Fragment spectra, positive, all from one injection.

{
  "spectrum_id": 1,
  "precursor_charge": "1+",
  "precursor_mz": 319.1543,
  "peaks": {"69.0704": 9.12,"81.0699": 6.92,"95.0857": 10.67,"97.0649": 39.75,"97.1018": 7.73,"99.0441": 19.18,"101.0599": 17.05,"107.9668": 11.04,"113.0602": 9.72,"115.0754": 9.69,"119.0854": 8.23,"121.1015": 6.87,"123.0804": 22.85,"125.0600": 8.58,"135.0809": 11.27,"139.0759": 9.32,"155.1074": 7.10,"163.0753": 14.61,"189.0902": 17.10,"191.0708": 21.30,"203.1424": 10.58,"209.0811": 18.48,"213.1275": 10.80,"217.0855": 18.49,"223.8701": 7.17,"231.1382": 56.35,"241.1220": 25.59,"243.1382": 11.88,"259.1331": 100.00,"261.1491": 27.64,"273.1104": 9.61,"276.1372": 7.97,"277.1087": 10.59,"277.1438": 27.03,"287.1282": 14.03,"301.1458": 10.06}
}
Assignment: Composition C18H23O5+; not identified further. (p = 1.00). It comes off at 334 s.
Assigned peaks: 69.0704: C5H9+ | 81.0699: C6H9+ | 95.0857: C7H11+ | 97.0649: C6H9O+ | 97.1018: C7H13+ | 99.0441: C5H7O2+ | 101.0599: C5H9O2+ | 113.0602: C6H9O2+ | 115.0754: C6H11O2+ | 119.0854: C9H11+ | 121.1015: C9H13+ | 125.0600: C7H9O2+ | 135.0809: C9H11O+ | 139.0759: C8H11O2+ | 155.1074: C9H15O2+ | 163.0753: C10H11O2+ | 191.0708: C11H11O3+ | 209.0811: C11H13O4+ | 213.1275: C15H17O+ | 217.0855: C13H13O3+ | 231.1382: C15H19O2+ | 241.1220: C16H17O2+ | 243.1382: C16H19O2+ | 259.1331: C16H19O3+ | 261.1491: C16H21O3+ | 277.1438: C16H21O4+ | 287.1282: C17H19O4+

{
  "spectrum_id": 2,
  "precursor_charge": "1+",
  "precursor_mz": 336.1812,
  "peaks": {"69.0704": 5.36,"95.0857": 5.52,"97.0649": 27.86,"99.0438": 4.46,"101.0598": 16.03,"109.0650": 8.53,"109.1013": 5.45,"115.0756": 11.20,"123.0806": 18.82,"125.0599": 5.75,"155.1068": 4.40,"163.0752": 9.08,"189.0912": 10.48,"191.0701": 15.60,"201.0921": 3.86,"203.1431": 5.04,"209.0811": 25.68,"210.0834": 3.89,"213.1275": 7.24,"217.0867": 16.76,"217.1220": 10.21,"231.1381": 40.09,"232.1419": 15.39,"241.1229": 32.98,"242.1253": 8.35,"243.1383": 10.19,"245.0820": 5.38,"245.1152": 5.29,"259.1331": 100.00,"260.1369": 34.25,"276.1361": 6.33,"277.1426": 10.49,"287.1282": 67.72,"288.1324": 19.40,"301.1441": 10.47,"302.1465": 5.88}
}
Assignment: Ion C18H26NO5+, likely [M+NH4]+ of C18H22O5; structure open. (p = 0.95). It comes off at 335 s.
Assigned peaks: 69.0704: C5H9+ | 95.0857: C7H11+ | 97.0649: C6H9O+ | 99.0438: C5H7O2+ | 101.0598: C5H9O2+ | 109.0650: C7H9O+ | 109.1013: C8H13+ | 115.0756: C6H11O2+ | 125.0599: C7H9O2+ | 155.1068: C9H15O2+ | 163.0752: C10H11O2+ | 189.0912: C12H13O2+ | 191.0701: C11H11O3+ | 203.1431: C14H19O+ | 209.0811: C11H13O4+ | 213.1275: C15H17O+ | 217.0867: C13H13O3+ | 217.1220: C14H17O2+ | 231.1381: C15H19O2+ | 241.1229: C16H17O2+ | 243.1383: C16H19O2+ | 259.1331: C16H19O3+ | 287.1282: C17H19O4+ | 301.1441: C18H21O4+

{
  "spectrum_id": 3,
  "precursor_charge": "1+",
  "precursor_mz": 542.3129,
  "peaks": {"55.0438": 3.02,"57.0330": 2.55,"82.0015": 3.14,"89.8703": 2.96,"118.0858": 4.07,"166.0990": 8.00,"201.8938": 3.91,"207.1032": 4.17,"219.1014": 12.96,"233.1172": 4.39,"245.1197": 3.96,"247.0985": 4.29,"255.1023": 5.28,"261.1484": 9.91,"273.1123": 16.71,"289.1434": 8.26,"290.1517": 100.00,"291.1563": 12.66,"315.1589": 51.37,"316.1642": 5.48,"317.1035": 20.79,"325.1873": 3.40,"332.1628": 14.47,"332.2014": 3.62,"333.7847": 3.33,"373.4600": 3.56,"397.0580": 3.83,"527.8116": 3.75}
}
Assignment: Unassigned. It comes off at 345 s.

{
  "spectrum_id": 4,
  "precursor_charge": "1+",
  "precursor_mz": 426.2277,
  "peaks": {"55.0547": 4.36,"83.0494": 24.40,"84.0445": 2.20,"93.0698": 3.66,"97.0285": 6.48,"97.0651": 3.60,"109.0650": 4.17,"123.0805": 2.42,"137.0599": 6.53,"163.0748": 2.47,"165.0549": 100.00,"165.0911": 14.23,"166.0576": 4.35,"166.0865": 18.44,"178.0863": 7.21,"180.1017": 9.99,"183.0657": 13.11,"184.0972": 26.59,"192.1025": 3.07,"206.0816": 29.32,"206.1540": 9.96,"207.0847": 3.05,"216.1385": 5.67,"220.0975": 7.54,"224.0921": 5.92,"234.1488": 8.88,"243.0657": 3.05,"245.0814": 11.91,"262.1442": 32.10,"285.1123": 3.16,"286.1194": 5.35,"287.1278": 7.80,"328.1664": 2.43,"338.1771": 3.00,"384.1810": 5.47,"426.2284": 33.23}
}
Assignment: Ion formula probably C25H32NO5+. (p = 0.83). It comes off at 348 s.
Assigned peaks: 55.0547: C4H7+ | 83.0494: C5H7O+ | 97.0285: C5H5O2+ | 109.0650: C7H9O+ | 137.0599: C8H9O2+ | 165.0549: C9H9O3+ | 165.0911: C10H13O2+ | 166.0865: C9H12NO2+ | 178.0863: C10H12NO2+ | 180.1017: C10H14NO2+ | 183.0657: C9H11O4+ | 184.0972: C9H14NO3+ | 206.0816: C11H12NO3+ | 206.1540: C13H20NO+ | 216.1385: C14H18NO+ | 220.0975: C12H14NO3+ | 224.0921: C11H14NO4+ | 234.1488: C14H20NO2+ | 245.0814: C14H13O4+ | 262.1442: C15H20NO3+ | 287.1278: C17H19O4+ | 384.1810: C22H26NO5+ | 426.2284: precursor

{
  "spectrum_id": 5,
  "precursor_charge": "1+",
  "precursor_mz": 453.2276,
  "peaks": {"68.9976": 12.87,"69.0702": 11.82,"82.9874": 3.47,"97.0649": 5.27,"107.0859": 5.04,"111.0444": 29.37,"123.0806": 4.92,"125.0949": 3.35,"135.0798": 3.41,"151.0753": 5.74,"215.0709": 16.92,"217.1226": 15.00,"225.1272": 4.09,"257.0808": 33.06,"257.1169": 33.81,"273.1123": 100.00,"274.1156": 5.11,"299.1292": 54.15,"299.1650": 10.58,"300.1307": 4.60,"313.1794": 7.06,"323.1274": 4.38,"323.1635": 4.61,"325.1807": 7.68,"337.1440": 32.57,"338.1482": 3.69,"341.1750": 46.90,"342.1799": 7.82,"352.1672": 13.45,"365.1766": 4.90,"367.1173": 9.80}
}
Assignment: Ion formula probably C27H33O6+. (p = 0.81). It comes off at 350 s.
Assigned peaks: 68.9976: C3HO2+ | 69.0702: C5H9+ | 97.0649: C6H9O+ | 107.0859: C8H11+ | 111.0444: C6H7O2+ | 151.0753: C9H11O2+ | 215.0709: C13H11O3+ | 217.1226: C14H17O2+ | 225.1272: C16H17O+ | 257.0808: C15H13O4+ | 257.1169: C16H17O3+ | 273.1123: C16H17O4+ | 299.1292: C18H19O4+ | 299.1650: C19H23O3+ | 323.1274: C20H19O4+ | 325.1807: C21H25O3+ | 337.1440: C21H21O4+ | 341.1750: C21H25O4+ | 352.1672: C22H24O4+• | 365.1766: C23H25O4+ | 367.1173: C21H19O6+

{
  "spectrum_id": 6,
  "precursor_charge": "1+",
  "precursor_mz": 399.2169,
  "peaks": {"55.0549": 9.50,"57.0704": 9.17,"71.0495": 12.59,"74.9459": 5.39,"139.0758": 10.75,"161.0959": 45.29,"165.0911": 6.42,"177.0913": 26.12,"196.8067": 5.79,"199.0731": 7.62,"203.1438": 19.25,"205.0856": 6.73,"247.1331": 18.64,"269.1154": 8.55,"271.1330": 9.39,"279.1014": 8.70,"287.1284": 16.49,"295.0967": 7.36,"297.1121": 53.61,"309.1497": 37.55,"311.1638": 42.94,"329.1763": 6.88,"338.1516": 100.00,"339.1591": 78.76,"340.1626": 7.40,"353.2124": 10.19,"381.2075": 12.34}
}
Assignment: Composition C24H31O5+; not identified further. (p = 0.97). It comes off at 361 s.
Assigned peaks: 55.0549: C4H7+ | 57.0704: C4H9+ | 71.0495: C4H7O+ | 139.0758: C8H11O2+ | 161.0959: C11H13O+ | 165.0911: C10H13O2+ | 177.0913: C11H13O2+ | 203.1438: C14H19O+ | 205.0856: C12H13O3+ | 247.1331: C15H19O3+ | 271.1330: C17H19O3+ | 287.1284: C17H19O4+ | 297.1121: C18H17O4+ | 309.1497: C20H21O3+ | 311.1638: C20H23O3+ | 329.1763: C20H25O4+ | 338.1516: C21H22O4+• | 339.1591: C21H23O4+ | 353.2124: C23H29O3+ | 381.2075: C24H29O4+

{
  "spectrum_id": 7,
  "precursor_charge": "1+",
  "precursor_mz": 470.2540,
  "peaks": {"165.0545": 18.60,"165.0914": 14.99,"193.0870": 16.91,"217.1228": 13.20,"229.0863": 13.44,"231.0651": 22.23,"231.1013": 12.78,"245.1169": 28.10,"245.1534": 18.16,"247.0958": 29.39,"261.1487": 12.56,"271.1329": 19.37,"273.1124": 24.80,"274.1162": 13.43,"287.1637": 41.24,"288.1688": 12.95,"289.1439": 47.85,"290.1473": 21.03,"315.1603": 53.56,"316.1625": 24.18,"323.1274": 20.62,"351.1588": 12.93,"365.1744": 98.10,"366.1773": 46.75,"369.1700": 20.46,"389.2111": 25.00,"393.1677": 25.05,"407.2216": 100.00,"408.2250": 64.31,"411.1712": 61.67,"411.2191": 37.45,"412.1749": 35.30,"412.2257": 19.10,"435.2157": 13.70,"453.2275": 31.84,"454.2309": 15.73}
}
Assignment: Ion C27H36NO6+, likely [M+NH4]+ of C27H32O6; structure open. (p = 0.95). It comes off at 365 s.
Assigned peaks: 165.0545: C9H9O3+ | 165.0914: C10H13O2+ | 193.0870: C11H13O3+ | 217.1228: C14H17O2+ | 229.0863: C14H13O3+ | 231.0651: C13H11O4+ | 231.1013: C14H15O3+ | 245.1169: C15H17O3+ | 245.1534: C16H21O2+ | 261.1487: C16H21O3+ | 271.1329: C17H19O3+ | 273.1124: C16H17O4+ | 289.1439: C17H21O4+ | 315.1603: C19H23O4+ | 323.1274: C20H19O4+ | 351.1588: C22H23O4+ | 365.1744: C23H25O4+ | 369.1700: C22H25O5+ | 389.2111: C26H29O3+ | 407.2216: C26H31O4+ | 412.2257: C25H32O5+• | 453.2275: C27H33O6+

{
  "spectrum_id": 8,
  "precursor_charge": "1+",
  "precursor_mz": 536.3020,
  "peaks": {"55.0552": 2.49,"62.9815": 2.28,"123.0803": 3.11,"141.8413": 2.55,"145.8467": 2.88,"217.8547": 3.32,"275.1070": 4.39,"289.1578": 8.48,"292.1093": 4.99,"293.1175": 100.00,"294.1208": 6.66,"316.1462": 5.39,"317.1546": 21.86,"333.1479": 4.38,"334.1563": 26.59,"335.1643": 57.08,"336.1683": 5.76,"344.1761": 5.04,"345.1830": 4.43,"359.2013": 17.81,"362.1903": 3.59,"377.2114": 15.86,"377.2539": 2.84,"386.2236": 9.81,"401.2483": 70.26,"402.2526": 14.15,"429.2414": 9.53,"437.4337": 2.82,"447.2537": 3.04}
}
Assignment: Not annotated. It comes off at 369 s.

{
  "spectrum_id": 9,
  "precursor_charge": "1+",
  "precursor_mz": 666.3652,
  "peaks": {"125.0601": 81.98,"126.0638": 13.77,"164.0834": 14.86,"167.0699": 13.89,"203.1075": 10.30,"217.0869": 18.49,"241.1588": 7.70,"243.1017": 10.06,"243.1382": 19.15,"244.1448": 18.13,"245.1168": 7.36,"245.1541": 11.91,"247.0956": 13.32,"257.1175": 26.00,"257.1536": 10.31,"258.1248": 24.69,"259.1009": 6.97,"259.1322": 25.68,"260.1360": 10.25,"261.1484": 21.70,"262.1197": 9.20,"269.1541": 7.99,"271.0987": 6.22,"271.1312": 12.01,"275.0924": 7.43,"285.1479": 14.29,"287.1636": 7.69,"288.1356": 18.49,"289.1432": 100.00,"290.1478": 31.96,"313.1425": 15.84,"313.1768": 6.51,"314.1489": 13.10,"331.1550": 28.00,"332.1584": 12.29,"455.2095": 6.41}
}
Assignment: Not annotated. It comes off at 386 s.

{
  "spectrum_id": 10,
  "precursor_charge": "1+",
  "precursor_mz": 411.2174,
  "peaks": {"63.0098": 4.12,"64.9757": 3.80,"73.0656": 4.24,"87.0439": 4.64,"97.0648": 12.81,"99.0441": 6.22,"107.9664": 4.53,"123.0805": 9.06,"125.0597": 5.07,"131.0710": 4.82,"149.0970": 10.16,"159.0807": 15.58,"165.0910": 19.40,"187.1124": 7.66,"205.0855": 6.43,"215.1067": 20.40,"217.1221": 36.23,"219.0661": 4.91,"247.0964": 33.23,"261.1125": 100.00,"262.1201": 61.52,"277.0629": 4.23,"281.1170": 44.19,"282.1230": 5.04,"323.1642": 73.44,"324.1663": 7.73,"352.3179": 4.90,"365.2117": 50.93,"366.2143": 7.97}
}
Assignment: Ion formula probably C25H31O5+. (p = 0.63). It comes off at 395 s.
Assigned peaks: 73.0656: C4H9O+ | 87.0439: C4H7O2+ | 97.0648: C6H9O+ | 99.0441: C5H7O2+ | 125.0597: C7H9O2+ | 131.0710: C6H11O3+ | 149.0970: C10H13O+ | 159.0807: C11H11O+ | 165.0910: C10H13O2+ | 187.1124: C13H15O+ | 205.0855: C12H13O3+ | 215.1067: C14H15O2+ | 217.1221: C14H17O2+ | 219.0661: C12H11O4+ | 247.0964: C14H15O4+ | 261.1125: C15H17O4+ | 262.1201: C15H18O4+• | 281.1170: C18H17O3+ | 323.1642: C21H23O3+ | 365.2117: C24H29O3+

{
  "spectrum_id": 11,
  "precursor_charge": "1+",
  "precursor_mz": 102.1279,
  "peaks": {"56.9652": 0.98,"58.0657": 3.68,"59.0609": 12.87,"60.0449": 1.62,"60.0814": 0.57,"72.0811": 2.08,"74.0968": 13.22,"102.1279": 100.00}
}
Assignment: Composition C6H16N+; not identified further. Likely class: Organonitrogen compounds. May be an in-source fragment. (p = 0.97). It comes off at 409 s.
Assigned peaks: 58.0657: C3H8N+ | 60.0814: C3H10N+ | 72.0811: C4H10N+ | 74.0968: C4H12N+ | 102.1279: precursor

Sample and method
Organism: Homo sapiens
Instrument: Q Exactive
Study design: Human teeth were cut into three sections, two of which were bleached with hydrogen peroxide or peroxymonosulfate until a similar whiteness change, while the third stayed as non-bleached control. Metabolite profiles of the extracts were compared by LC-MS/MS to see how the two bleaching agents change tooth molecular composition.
Material: tooth crown (enamel and dentin)
Method: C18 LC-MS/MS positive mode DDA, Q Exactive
Treatment: peroxymonosulfate bleaching
Study: phase 3 300 human teeth samples
